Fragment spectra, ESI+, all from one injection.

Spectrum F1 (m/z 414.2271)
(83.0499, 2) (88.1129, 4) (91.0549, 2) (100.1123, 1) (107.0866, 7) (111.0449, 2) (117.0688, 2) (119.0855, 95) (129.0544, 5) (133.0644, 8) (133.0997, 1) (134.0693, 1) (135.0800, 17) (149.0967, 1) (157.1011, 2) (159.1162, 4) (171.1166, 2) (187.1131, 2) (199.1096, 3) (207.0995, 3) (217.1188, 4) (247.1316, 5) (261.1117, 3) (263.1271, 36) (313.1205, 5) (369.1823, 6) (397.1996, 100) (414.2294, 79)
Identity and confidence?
The ion is C24H32NO5+. (p = 0.99). RT 50 s.
Peak assignments: m/z 414.2294 C24H32NO5+ precursor | m/z 397.1996 C24H29O5+ | m/z 263.1271 C15H19O4+ | m/z 247.1316 C15H19O3+ | m/z 135.0800 C9H11O+ | m/z 133.0644 C9H9O+ | m/z 129.0544 C6H9O3+ | m/z 119.0855 C9H11+

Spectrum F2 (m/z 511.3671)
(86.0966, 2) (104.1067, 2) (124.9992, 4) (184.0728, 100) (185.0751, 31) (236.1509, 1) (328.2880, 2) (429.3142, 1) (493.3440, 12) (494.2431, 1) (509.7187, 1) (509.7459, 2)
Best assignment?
Unassigned. RT 104 s.

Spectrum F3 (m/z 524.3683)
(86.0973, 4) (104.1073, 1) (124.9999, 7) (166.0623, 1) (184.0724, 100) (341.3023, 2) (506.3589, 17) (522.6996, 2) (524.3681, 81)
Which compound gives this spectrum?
LPC 18:0, C26H54NO7P, [M+H]+ (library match). Class: lysophosphatidylcholine. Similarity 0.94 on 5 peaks. RT 128 s.
Peak assignments: m/z 524.3681 C26H55NO7P+ precursor | m/z 506.3589 C26H53NO6P+ | m/z 184.0724 C5H15NO4P+ | m/z 104.1073 C5H14NO+ | m/z 86.0973 C5H12N+

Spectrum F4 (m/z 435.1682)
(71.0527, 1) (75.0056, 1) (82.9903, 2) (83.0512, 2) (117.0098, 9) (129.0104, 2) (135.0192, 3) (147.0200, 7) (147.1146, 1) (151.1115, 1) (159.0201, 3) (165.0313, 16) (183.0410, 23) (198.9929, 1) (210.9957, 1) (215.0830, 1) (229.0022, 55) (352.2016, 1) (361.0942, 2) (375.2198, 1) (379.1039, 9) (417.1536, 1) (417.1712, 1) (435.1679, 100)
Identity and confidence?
Likely formula C19H32O7P2 ([M+H]+, ion C19H33O7P2+). Class: Benzene and substituted derivatives. (p = 0.95). RT 116 s.
Peak assignments: m/z 435.1679 C19H33O7P2+ precursor | m/z 229.0022 C5H11O6P2+ | m/z 165.0313 C5H10O4P+ | m/z 159.0201 C6H8O3P+ | m/z 147.0200 C5H8O3P+
Structure candidates for C19H32O7P2 [M+H]+, most likely first: CC(C)(C)c1ccc(OP2OCC(CO)(COP(O)O)CO2)c(C(C)(C)C)c1 (in silico), p=0.20 | none of these, p=0.80

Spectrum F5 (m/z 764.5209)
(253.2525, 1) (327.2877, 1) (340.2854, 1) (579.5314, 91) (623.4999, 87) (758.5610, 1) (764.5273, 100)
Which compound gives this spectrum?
[M+H]+ of PE 38:6, C43H74NO8P (rule-based lipid annotation). RT 374 s.
Peak assignments: m/z 764.5273 C43H75NO8P+ precursor | m/z 579.5314 C37H71O4+

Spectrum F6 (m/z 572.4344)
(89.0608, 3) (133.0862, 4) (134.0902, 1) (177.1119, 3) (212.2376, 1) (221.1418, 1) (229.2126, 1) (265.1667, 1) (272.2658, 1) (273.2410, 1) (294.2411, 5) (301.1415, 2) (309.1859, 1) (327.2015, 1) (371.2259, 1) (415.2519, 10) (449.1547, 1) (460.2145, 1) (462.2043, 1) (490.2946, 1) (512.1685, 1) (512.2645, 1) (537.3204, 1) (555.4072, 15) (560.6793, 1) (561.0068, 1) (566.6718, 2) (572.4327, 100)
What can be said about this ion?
The ion is C28H62NO10+. Class: Organooxygen compounds. (p = 0.98). RT 62 s.
Peak assignments: m/z 572.4327 C28H62NO10+ precursor | m/z 555.4072 C28H59O10+ | m/z 415.2519 C18H39O10+ | m/z 371.2259 C16H35O9+ | m/z 327.2015 C14H31O8+ | m/z 294.2411 C18H32NO2+ | m/z 273.2410 C16H33O3+ | m/z 212.2376 C14H30N+ | m/z 177.1119 C8H17O4+ | m/z 133.0862 C6H13O3+

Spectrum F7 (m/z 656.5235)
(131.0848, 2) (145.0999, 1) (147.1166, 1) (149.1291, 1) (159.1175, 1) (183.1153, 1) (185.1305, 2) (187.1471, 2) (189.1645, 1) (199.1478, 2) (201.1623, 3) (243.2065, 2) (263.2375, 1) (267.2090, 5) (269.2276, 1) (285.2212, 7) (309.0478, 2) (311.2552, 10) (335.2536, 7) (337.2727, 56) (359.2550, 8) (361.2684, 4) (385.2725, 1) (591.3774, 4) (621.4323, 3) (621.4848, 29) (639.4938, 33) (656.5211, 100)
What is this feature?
Ion C39H71NNaO5+; neutral C39H71NO5, RDBE 5; structure open. RT 412 s.
Peak assignments: m/z 656.5211 C39H71NNaO5+ precursor | m/z 639.4938 C39H68NaO5+ | m/z 359.2550 C21H36NaO3+ | m/z 335.2536 C19H36NaO3+ | m/z 311.2552 C17H36NaO3+ | m/z 285.2212 C20H29O+

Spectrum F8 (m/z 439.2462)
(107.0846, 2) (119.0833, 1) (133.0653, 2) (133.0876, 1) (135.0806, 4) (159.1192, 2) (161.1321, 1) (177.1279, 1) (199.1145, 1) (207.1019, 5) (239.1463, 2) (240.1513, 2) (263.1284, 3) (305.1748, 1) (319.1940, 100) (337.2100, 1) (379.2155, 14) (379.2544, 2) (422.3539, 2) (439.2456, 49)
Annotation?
Unassigned. RT 114 s.

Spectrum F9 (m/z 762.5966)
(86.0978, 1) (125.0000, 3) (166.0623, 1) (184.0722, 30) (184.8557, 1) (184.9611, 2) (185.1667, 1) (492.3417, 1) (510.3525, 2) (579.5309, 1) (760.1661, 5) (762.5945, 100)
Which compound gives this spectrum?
phosphatidylcholine; PC 34:0; C42H84NO8P; [M+H]+. Sum composition; the individual chains are not resolved. RT 436 s.
Peak assignments: m/z 762.5945 C42H85NO8P+ precursor | m/z 510.3525 C25H53NO7P+ | m/z 492.3417 C25H51NO6P+ | m/z 184.0722 C5H15NO4P+ | m/z 125.0000 C2H6O4P+

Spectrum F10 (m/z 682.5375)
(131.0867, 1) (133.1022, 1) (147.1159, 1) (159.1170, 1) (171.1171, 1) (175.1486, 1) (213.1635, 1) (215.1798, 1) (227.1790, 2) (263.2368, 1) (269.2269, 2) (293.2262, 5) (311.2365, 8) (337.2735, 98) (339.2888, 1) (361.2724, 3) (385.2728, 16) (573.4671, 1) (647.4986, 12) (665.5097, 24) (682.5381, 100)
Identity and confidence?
Lipid: DG 18:2_22:6 (C43H68O5, [M+NH4]+). RT 426 s.
Peak assignments: m/z 682.5381 C43H72NO5+ precursor | m/z 665.5097 C43H69O5+ | m/z 385.2728 C25H37O3+ | m/z 337.2735 C21H37O3+ | m/z 311.2365 C22H31O+ | m/z 293.2262 C22H29+

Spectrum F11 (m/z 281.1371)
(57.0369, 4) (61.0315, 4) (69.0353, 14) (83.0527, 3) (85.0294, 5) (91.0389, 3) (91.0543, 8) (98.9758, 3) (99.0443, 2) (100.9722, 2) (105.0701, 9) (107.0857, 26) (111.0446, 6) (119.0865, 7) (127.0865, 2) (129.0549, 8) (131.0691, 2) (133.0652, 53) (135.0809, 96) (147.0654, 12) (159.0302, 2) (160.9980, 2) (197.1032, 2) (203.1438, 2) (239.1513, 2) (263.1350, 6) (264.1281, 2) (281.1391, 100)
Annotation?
The ion is C15H21O5+. (p = 0.99). RT 42 s.
Peak assignments: m/z 281.1391 C15H21O5+ precursor | m/z 147.0654 C6H11O4+ | m/z 135.0809 C9H11O+ | m/z 133.0652 C9H9O+ | m/z 129.0549 C6H9O3+ | m/z 119.0865 C9H11+ | m/z 111.0446 C6H7O2+ | m/z 107.0857 C8H11+ | m/z 105.0701 C8H9+ | m/z 91.0543 C7H7+ | m/z 85.0294 C4H5O2+

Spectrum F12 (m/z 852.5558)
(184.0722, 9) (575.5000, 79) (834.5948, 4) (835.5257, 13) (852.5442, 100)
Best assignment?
Likely formula C43H79O13P ([M+NH4]+, ion C43H83NO13P+). Class: Glycerophospholipids. (p = 0.97). RT 312 s.
Peak assignments: m/z 575.5000 C37H67O4+ | m/z 184.0722 C5H15NO4P+

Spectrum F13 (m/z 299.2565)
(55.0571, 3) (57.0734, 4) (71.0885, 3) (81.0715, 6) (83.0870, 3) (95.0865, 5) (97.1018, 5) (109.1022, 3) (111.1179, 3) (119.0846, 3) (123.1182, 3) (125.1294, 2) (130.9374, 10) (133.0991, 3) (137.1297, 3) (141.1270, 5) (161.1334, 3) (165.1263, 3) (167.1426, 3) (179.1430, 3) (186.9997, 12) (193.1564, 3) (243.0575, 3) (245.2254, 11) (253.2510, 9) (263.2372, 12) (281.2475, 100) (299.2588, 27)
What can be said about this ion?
Likely formula C18H34O3 ([M+H]+, ion C18H35O3+). Class: Fatty Acyls. (p = 0.97). RT 60 s.
Peak assignments: m/z 299.2588 C18H35O3+ precursor | m/z 281.2475 C18H33O2+ | m/z 263.2372 C18H31O+ | m/z 253.2510 C17H33O+ | m/z 245.2254 C18H29+ | m/z 141.1270 C9H17O+ | m/z 97.1018 C7H13+ | m/z 95.0865 C7H11+
Structure candidates for C18H34O3 [M+H]+, most likely first: 10-Oxooctadecanoic acid, CCCCCCCCC(=O)CCCCCCCCC(=O)O, p=0.16 | FA 18:1+1O, CCCCCCCCC1OC1CCCCCCCC(=O)O, p=0.07 | 9-Oxooctadecanoic acid, CCCCCCCCCC(=O)CCCCCCCC(=O)O, p=0.04 | 8-oxo-octadecanoic acid, CCCCCCCCCCC(=O)CCCCCCC(=O)O, p=0.04 | none of these, p=0.69

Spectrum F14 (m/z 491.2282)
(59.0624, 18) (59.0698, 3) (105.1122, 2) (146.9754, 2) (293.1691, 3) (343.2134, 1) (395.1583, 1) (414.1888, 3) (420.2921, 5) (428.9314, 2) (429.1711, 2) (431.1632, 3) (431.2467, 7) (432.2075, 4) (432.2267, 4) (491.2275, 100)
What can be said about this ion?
Not annotated. RT 58 s.

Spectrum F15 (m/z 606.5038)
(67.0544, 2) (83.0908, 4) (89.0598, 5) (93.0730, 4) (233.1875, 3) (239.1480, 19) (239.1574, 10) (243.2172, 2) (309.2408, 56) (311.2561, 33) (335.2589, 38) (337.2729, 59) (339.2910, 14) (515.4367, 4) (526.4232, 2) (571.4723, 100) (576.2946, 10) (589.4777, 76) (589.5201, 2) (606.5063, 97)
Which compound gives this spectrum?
diacylglycerol; DG 34:4; C37H64O5; [M+NH4]+. RT 404 s.
Peak assignments: m/z 606.5063 C37H68NO5+ precursor | m/z 571.4723 C37H63O4+ | m/z 339.2910 C21H39O3+ | m/z 337.2729 C21H37O3+ | m/z 335.2589 C21H35O3+ | m/z 311.2561 C19H35O3+ | m/z 309.2408 C19H33O3+

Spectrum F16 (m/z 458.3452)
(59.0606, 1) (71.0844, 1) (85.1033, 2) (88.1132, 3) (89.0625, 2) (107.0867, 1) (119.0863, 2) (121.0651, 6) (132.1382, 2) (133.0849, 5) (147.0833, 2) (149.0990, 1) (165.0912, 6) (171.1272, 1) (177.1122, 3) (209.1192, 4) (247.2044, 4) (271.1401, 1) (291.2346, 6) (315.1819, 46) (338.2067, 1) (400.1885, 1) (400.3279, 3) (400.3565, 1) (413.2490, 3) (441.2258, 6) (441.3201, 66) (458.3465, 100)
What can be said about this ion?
Likely formula C25H44O6 ([M+NH4]+, ion C25H48NO6+). Class: Benzene and substituted derivatives. (p = 0.97). RT 86 s.
Peak assignments: m/z 458.3465 C25H48NO6+ precursor | m/z 441.3201 C25H45O6+ | m/z 315.1819 C16H27O6+ | m/z 247.2044 C17H27O+ | m/z 165.0912 C10H13O2+ | m/z 121.0651 C8H9O+
Structure candidates for C25H44O6 [M+NH4]+, most likely first: CCCCCCC(C)(C)c1ccc(OCCOCCOCCOCCOCCO)cc1, p=0.50 | CCCCCCCCCc1ccc(OCCOCCOCCOCCOCCO)cc1, p=0.06 | CCC(C)CCC(CC)c1ccc(OCCOCCOCCOCCOCCO)cc1, p=0.04 | CCCCCC(C)(CC)c1ccc(OCCOCCOCCOCCOCCO)cc1, p=0.04 | none of these, p=0.36

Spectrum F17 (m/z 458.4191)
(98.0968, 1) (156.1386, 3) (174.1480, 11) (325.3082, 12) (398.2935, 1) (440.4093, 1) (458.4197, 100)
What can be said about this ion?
Likely formula C27H55NO4 ([M+H]+, ion C27H56NO4+). Class: Fatty Acyls. (p = 0.94). RT 311 s.
Peak assignments: m/z 458.4197 C27H56NO4+ precursor | m/z 440.4093 C27H54NO3+ | m/z 325.3082 C21H41O2+ | m/z 174.1480 C9H20NO2+ | m/z 156.1386 C9H18NO+ | m/z 98.0968 C6H12N+
Structure candidates for C27H55NO4 [M+H]+, most likely first: CCCCCCCCCCCCCCCCCC(=O)OC(C)CN(CC(C)O)CC(C)O (in silico), p=0.10 | none of these, p=0.90

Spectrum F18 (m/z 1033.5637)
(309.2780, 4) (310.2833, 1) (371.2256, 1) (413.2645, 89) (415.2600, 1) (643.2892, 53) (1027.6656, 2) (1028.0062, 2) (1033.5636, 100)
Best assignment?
No annotation. RT 292 s.

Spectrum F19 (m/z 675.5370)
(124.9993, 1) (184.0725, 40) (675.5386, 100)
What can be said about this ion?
Likely formula C37H75N2O6P ([M+H]+, ion C37H76N2O6P+). Class: Sphingolipids. (p = 0.98). RT 302 s.
Peak assignments: m/z 675.5386 C37H76N2O6P+ precursor | m/z 184.0725 C5H15NO4P+

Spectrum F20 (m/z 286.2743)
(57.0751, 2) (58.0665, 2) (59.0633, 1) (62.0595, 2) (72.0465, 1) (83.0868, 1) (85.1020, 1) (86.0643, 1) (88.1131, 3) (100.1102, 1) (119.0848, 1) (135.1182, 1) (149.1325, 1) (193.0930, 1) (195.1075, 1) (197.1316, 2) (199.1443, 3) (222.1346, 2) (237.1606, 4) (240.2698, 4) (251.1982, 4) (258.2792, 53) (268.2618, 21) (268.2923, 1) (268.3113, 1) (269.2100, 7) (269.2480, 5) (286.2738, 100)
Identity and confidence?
Likely formula C17H35NO2 ([M+H]+, ion C17H36NO2+). (p = 0.90). RT 116 s.
Peak assignments: m/z 286.2738 C17H36NO2+ precursor | m/z 269.2480 C17H33O2+ | m/z 268.2618 C17H34NO+ | m/z 258.2792 C16H36NO+ | m/z 240.2698 C16H34N+ | m/z 88.1131 C5H14N+

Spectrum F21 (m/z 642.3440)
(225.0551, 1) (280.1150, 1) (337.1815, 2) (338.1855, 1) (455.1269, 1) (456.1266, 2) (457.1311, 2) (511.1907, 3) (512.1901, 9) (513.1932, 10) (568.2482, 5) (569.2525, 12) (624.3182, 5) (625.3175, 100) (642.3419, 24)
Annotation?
Unknown. RT 285 s.

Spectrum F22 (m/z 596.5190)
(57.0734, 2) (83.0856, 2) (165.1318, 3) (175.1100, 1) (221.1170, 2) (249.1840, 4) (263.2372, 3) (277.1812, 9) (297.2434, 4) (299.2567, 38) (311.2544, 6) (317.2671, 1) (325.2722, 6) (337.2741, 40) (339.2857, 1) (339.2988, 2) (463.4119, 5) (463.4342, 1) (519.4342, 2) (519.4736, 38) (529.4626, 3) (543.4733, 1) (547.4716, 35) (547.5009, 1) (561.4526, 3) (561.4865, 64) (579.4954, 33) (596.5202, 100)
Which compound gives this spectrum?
Head-group and chain ions give diacylglycerol: DG 15:0_18:2, C36H66O5, [M+NH4]+. RT 435 s.
Peak assignments: m/z 596.5202 C36H70NO5+ precursor | m/z 579.4954 C36H67O5+ | m/z 561.4865 C36H65O4+ | m/z 547.4716 C35H63O4+ | m/z 529.4626 C35H61O3+ | m/z 463.4119 C30H55O3+ | m/z 337.2741 C21H37O3+ | m/z 325.2722 C20H37O3+ | m/z 299.2567 C18H35O3+ | m/z 297.2434 C18H33O3+ | m/z 277.1812 C17H25O3+ | m/z 263.2372 C18H31O+ | m/z 249.1840 C16H25O2+

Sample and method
Organism: Rattus norvegicus
Study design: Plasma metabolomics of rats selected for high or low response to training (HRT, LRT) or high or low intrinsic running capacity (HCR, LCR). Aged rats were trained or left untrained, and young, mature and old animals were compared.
Strain: low capacity runner (LCR)
Method: RP LC-QTOF
Treatment: untrained control
Sex: Male
Time: 126 week of age
Material: plasma
Study: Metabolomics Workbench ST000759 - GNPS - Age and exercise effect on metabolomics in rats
